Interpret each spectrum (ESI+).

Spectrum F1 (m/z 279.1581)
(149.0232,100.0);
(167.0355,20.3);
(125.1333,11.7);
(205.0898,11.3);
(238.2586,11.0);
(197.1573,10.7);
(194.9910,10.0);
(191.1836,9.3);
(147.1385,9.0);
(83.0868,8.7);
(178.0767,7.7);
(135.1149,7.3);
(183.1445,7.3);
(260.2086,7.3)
C16H23O4+; most likely C16H22O4 as [M+H]+. No structure assigned. Estimated probability 0.90. tR 0.3 min.
Ranked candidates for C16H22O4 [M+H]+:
- Dibutyl phthalate, CCCCOC(=O)c1ccccc1C(=O)OCCCC, p=0.19
- Diisobutyl phthalate, CC(C)COC(=O)c1ccccc1C(=O)OCC(C)C, p=0.04
- none of these, p=0.77
Peak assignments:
- 83.0868 C6H11+
- 125.1333 C9H17+
- 147.1385 C8H19O2+
- 149.0232 C8H5O3+
- 167.0355 C8H7O4+

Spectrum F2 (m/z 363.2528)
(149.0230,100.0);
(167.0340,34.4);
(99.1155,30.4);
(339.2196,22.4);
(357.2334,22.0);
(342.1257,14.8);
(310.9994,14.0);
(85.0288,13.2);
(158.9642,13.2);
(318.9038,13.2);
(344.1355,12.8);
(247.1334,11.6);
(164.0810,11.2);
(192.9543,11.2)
Composition C22H35O4+; not identified further. Estimated probability 0.96. tR 6.7 min.
Ranked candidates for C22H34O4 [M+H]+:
- Diheptyl phthalate, CCCCCCCOC(=O)c1ccccc1C(=O)OCCCCCCC, p=0.24
- Diisoheptyl phthalate, CC(C)CCCCOC(=O)c1ccccc1C(=O)OCCCCC(C)C, p=0.12
- CC(C)CCCCCOC(=O)c1cccc(C(=O)OCCCC(C)C)c1 (in silico), p=0.03
- none of these, p=0.61
Peak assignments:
- 85.0288 C4H5O2+
- 99.1155 C7H15+
- 149.0230 C8H5O3+
- 167.0340 C8H7O4+
- 247.1334 C15H19O3+

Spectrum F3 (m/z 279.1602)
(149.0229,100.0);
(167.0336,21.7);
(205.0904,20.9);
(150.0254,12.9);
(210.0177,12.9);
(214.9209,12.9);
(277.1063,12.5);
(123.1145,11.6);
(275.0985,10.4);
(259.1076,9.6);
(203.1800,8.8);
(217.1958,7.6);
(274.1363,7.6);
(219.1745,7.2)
C16H23O4+; most likely C16H22O4 as [M+H]+. No structure assigned. Estimated probability 0.90. tR 7.7 min.
Ranked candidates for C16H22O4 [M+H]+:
- Dibutyl phthalate, CCCCOC(=O)c1ccccc1C(=O)OCCCC, p=0.17
- Diisobutyl phthalate, CC(C)COC(=O)c1ccccc1C(=O)OCC(C)C, p=0.04
- none of these, p=0.79
Peak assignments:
- 149.0229 C8H5O3+
- 167.0336 C8H7O4+

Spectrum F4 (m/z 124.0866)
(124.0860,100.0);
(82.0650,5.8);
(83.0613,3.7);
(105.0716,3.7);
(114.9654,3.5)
Composition C6H10N3+; not identified further. Estimated probability 1.00. tR 8.5 min.
Peak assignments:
- 82.0650 C5H8N+ loss of CH2N2
- 83.0613 C4H7N2+ loss of C2H3N
- 124.0860 precursor

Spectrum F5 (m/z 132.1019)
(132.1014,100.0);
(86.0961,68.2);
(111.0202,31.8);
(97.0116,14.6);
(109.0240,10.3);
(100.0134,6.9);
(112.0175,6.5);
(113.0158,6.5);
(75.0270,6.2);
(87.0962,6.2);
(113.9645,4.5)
C6H14NO2+; most likely C6H13NO2 as [M+H]+. No structure assigned. Estimated probability 0.97. tR 10.4 min.
Ranked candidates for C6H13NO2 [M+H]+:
- Leucine, CC(C)CC(N)C(=O)O, p=0.32
- Isoleucine, CCC(C)C(N)C(=O)O, p=0.09
- none of these, p=0.59
Peak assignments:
- 86.0961 C5H12N+ loss of CH2O2
- 132.1014 precursor

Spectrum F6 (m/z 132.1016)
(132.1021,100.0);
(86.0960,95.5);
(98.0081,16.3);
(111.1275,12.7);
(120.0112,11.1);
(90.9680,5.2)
C6H14NO2+; most likely C6H13NO2 as [M+H]+. No structure assigned. Class: Carboxylic acids and derivatives. Estimated probability 0.91. tR 10.9 min.
Ranked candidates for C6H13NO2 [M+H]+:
- Isoleucine, CCC(C)C(N)C(=O)O, p=0.26
- Leucine, CC(C)CC(N)C(=O)O, p=0.04
- none of these, p=0.70
Peak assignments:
- 86.0960 C5H12N+ loss of CH2O2
- 132.1021 precursor

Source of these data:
Acquired on: maXis
Study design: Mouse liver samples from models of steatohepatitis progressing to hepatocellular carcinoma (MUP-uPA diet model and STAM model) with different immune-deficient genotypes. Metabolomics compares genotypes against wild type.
Run type: blank
Study: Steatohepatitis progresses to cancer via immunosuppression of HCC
